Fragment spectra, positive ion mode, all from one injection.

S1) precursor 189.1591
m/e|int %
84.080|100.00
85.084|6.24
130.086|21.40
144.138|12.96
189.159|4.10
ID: Neutral formula C9H20N2O2 ([M+H]+); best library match Nepsilon,nepsilon,nepsilon-trimethyllysine, SMILES C[N+](C)(C)CCCCC(N)C(=O)[O-]. tR 0.2 min.
Annotated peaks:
84.080 C5H10N+
130.086 C6H12NO2+ (loss of C3H9N)
144.138 C8H18NO+ (loss of CH3NO)
189.159 precursor

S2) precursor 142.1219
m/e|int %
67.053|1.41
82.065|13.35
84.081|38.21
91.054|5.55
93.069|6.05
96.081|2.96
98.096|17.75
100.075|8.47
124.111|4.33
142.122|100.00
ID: Ion formula C8H16NO+; adduct and structure open. (p = 1.00). tR 0.3 min.
Annotated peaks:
82.065 C5H8N+ (loss of C3H8O)
84.081 C5H10N+ (loss of C3H6O)
93.069 C7H9+ (loss of CH7NO)
96.081 C6H10N+ (loss of C2H6O)
98.096 C6H12N+ (loss of C2H4O)
100.075 C5H10NO+ (loss of C3H6)
124.111 C8H14N+ (loss of H2O)
142.122 precursor

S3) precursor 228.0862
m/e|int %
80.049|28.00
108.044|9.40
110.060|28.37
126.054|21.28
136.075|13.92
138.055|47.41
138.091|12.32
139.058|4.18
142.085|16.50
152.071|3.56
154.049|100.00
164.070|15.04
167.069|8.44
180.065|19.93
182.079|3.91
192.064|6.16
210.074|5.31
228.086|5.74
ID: Ion formula C10H14NO5+; adduct and structure open. (p = 0.99). tR 0.4 min.
Annotated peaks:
80.049 C5H6N+
108.044 C6H6NO+
110.060 C6H8NO+
126.054 C6H8NO2+
136.075 C8H10NO+ (loss of C2H4O4)
138.055 C7H8NO2+ (loss of C3H6O3)
138.091 C8H12NO+ (loss of C2H2O4)
142.085 C7H12NO2+ (loss of C3H2O3)
154.049 C7H8NO3+ (loss of C3H6O2)
164.070 C9H10NO2+ (loss of CH2O2 + H2O)
167.069 C9H11O3+ (loss of CH3NO2)
180.065 C9H10NO3+ (loss of CH4O2)
192.064 C10H10NO3+ (loss of 2 H2O)
210.074 C10H12NO4+ (loss of H2O)
228.086 precursor

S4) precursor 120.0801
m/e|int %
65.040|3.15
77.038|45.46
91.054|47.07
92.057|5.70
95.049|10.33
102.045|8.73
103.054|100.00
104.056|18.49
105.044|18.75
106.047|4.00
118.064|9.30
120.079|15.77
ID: Ion formula C8H10N+; adduct and structure open. (p = 1.00). tR 0.5 min.
Annotated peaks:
77.038 C6H5+ (loss of C2H5N)
91.054 C7H7+ (loss of CH3N)
103.054 C8H7+ (loss of NH3)
120.079 precursor

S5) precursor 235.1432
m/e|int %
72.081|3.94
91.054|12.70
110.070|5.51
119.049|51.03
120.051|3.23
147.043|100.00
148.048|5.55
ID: Tentative: Coumaroyl putrescin (C13H18N2O2, [M+H]+), NCCCCNC(=O)C=Cc1ccc(O)cc1, or a close isomer. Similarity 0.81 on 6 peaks. tR 0.8 min.
Annotated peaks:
91.054 C7H7+
119.049 C8H7O+
147.043 C9H7O2+ (loss of C4H12N2)

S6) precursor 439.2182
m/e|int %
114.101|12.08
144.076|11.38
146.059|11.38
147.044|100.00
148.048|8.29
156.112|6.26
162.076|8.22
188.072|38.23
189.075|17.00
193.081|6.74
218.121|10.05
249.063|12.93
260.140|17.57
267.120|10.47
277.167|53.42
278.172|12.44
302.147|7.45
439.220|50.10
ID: Ion C20H31N4O7+, likely [M+H]+ of C20H30N4O7; structure open. (p = 0.97). tR 1.0 min.
Structure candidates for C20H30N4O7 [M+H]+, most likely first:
N=C(N)NCCCCNC(=O)C=Cc1ccc(OC2OC(CO)C(O)C(O)C2O)cc1 (in silico) 0.18
N=C(N)NCCCCNC(=O)C=Cc1ccccc1OC1OC(CO)C(O)C(O)C1O (in silico) 0.03
not listed 0.79
Annotated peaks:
114.101 C5H12N3+
144.076 C5H10N3O2+
146.059 C9H8NO+
147.044 C9H7O2+
156.112 C7H14N3O+
162.076 C6H12NO4+
193.081 C6H13N2O5+
302.147 C16H20N3O3+
439.220 precursor

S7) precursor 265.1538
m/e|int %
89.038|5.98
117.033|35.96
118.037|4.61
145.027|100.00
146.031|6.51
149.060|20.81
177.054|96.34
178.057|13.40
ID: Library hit: Feruloylputrescine; C14H20N2O3; [M+H]+; COc1cc(C=CC(=O)NCCCCN)ccc1O. tR 1.1 min.
Annotated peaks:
89.038 C7H5+
117.033 C8H5O+
145.027 C9H5O2+
149.060 C9H9O2+
177.054 C10H9O3+ feruloyl acylium

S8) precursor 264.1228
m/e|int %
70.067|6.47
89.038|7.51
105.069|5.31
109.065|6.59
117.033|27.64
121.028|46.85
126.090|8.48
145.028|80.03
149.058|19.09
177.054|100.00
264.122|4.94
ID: Ion formula C14H18NO4+; adduct and structure open. (p = 1.00). tR 1.4 min.
Annotated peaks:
89.038 C7H5+
105.069 C8H9+
109.065 C7H9O+
117.033 C8H5O+
121.028 C7H5O2+
126.090 C7H12NO+
145.028 C9H5O2+
149.058 C9H9O2+
177.054 C10H9O3+ (loss of C4H9NO)
264.122 precursor

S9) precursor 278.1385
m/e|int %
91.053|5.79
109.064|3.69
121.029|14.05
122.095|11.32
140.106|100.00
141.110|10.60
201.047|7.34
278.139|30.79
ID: Ion C15H20NO4+, likely [M+H]+ of C15H19NO4; structure open. (p = 0.98). tR 1.5 min.
Annotated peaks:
91.053 C7H7+
121.029 C7H5O2+
122.095 C8H12N+
140.106 C8H14NO+
278.139 precursor

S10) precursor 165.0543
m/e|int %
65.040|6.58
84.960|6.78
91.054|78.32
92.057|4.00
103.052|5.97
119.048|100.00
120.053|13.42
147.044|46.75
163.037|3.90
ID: Ion formula C9H9O3+; adduct and structure open. (p = 1.00). tR 2.0 min.
Annotated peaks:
91.054 C7H7+ (loss of C2H2O3)
119.048 C8H7O+ (loss of CH2O2)
147.044 C9H7O2+ (loss of H2O)

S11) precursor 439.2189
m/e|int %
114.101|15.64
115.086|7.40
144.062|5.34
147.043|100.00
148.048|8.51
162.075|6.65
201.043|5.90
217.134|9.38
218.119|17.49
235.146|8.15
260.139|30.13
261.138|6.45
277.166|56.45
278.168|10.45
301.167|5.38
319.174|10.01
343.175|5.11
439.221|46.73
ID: Ion C20H31N4O7+, likely [M+H]+ of C20H30N4O7; structure open. Likely class: Cinnamic acids and derivatives. (p = 0.99). tR 2.1 min.
Structure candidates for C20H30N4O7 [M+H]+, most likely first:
N=C(NCCCCNC(=O)C=Cc1ccc(O)cc1)NC1OC(CO)C(O)C(O)C1O (in silico) 0.15
not listed 0.85
Annotated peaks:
115.086 C5H11N2O+
147.043 C9H7O2+
162.075 C6H12NO4+
217.134 C13H17N2O+
218.119 C13H16NO2+
235.146 C18H19+
260.139 C14H18N3O2+
261.138 C18H17N2+
277.166 C14H21N4O2+
301.167 C16H21N4O2+
439.221 precursor

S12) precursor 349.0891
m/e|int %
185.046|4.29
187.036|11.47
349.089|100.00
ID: Ion formula C15H18NaO8+; adduct and structure open. (p = 0.99). tR 2.1 min.
Annotated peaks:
187.036 C9H8NaO3+
349.089 precursor

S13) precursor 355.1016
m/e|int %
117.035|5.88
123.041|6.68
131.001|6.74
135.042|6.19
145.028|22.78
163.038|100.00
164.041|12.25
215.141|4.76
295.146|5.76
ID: [M+H]+ of Chlorogenic Acid (C16H18O9); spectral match. O=C(C=Cc1ccc(O)c(O)c1)OC1CC(O)(C(=O)O)CC(O)C1O Ambiguous: Cryptochlorogenic acid (O=C(C=Cc1ccc(O)c(O)c1)OC1C(O)CC(O)(C(=O)O)CC1O) fits too. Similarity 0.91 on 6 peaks. tR 2.6 min.
Annotated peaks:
145.028 C9H5O2+
163.038 C9H7O3+

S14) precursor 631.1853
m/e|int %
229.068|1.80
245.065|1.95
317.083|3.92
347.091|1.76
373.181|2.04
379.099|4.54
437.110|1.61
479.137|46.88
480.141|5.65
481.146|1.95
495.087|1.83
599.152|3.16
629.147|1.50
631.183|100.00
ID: Ion C25H36NaO17+, likely [M+Na]+ of C25H36O17; structure open. (p = 0.95). tR 3.1 min.
Annotated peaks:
245.065 C10H13O7+
373.181 C16H30NaO8+
599.152 C24H32NaO16+ (loss of CH4O)
631.183 precursor

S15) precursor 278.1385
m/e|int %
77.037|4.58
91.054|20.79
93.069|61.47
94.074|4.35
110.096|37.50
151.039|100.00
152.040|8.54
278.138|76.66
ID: Convolidine, C15H19NO4, [M+H]+, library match (level 2). SMILES COc1cc(C(=O)OC2CC3CCC(C2)N3)ccc1O. tR 3.1 min.
Annotated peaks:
77.037 C6H5+ phenyl
91.054 C7H7+
93.069 C7H9+
110.096 C7H12N+
151.039 C8H7O3+
278.138 precursor

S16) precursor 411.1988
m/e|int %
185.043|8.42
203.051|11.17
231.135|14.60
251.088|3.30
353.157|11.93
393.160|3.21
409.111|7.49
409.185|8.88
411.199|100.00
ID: Ion C19H32NaO8+, likely [M+Na]+ of C19H32O8; structure open. (p = 0.96). tR 3.2 min.
Structure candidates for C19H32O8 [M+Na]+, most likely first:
Rehmaionoside C, CC(=O)C=CC1(O)C(C)(C)CCCC1(C)OC1OC(CO)C(O)C(O)C1O 0.05
Dihydroroseoside, CC(C=CC1(O)C(C)CC(=O)CC1(C)C)OC1OC(CO)C(O)C(O)C1O 0.04
CC(=O)CC(O)C1=C(C)CC(OC2OC(CO)C(O)C(O)C2O)CC1(C)C (in silico) 0.04
not listed 0.87
Annotated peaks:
203.051 C6H12NaO6+
231.135 C13H20NaO2+
251.088 C11H16NaO5+
411.199 precursor

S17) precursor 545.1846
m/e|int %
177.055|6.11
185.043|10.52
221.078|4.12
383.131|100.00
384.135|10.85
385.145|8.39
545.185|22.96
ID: Ion C22H34NaO14+, likely [M+Na]+ of C22H34O14; structure open. (p = 0.96). tR 3.3 min.
Annotated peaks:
177.055 C10H9O3+
221.078 C10H14NaO4+
383.131 C16H24NaO9+

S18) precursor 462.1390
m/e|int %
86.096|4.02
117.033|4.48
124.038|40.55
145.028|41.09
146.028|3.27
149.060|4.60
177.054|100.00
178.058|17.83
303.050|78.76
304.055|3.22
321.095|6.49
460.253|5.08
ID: Ion C22H24NO10+, likely [M+H]+ of C22H23NO10; structure open. (p = 0.91). tR 3.3 min.
Structure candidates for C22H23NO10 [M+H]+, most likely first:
COc1cc(C=CC(=O)OCC2OC(OC(=O)c3cccnc3)C(O)C(O)C2O)ccc1O (in silico) 0.10
COc1cc(C=CC(=O)OCC2OC([n+]3cccc(C(=O)[O-])c3)C(O)C(O)C2O)ccc1O (in silico) 0.06
not listed 0.84
Annotated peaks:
86.096 C5H12N+
117.033 C8H5O+
124.038 C6H6NO2+
145.028 C9H5O2+
149.060 C9H9O2+
177.054 C10H9O3+
303.050 C15H11O7+
321.095 C16H17O7+

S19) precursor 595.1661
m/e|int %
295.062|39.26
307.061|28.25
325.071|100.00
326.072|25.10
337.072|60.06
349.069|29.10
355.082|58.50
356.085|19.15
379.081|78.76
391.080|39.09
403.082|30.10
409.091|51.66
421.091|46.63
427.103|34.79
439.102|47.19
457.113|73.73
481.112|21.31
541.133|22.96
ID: C27H30O15, seen as [M+H]+. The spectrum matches Vicenin 2, O=c1cc(-c2ccc(O)cc2)oc2c(C3OC(CO)C(O)C(O)C3O)c(O)c(C3OC(CO)C(O)C(O)C3O)c(O)c12 (MSI level 2). Ambiguous: 5,7-dihydroxy-3-(4-hydroxyphenyl)-6,8-bis[3,4,5-trihydroxy-6-(hydroxymethyl)oxan-2-yl]chromen-4-one (O=c1c(-c2ccc(O)cc2)coc2c(C3OC(CO)C(O)C(O)C3O)c(O)c(C3OC(CO)C(O)C(O)C3O)c(O)c12) fits too. tR 3.4 min.
Annotated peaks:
307.061 C18H11O5+
325.071 C18H13O6+
337.072 C19H13O6+
355.082 C19H15O7+
427.103 C22H19O9+
457.113 C23H21O10+
481.112 C25H21O10+

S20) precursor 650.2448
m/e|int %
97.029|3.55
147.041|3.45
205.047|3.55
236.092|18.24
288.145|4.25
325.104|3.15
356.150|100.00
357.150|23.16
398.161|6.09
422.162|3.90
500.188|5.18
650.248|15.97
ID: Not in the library, but it fragments like Liquiritin apioside (O=C1CC(c2ccc(OC3OC(CO)C(O)C(O)C3OC3OCC(O)(CO)C3O)cc2)Oc2cc(O)ccc21) offset by +99.0684 = +C5H9NO. Formula C31H39NO14, [M+H]+. The link is tentative. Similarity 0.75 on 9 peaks. tR 3.7 min.
Annotated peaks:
97.029 C5H5O2+
236.092 C12H14NO4+
356.150 C20H22NO5+
650.248 precursor

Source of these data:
Study organism: Homo sapiens
Mass spectrometer: maXis
Preparation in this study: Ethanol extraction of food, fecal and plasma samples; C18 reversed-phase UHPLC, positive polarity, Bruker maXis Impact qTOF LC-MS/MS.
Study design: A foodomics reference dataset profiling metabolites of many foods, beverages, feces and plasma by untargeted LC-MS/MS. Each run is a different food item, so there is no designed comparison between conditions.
Material: chili.pepper
Method: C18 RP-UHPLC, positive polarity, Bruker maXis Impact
Extract: ethanol
Project: CIAO C18-LC-MS/MS Positive Polarity
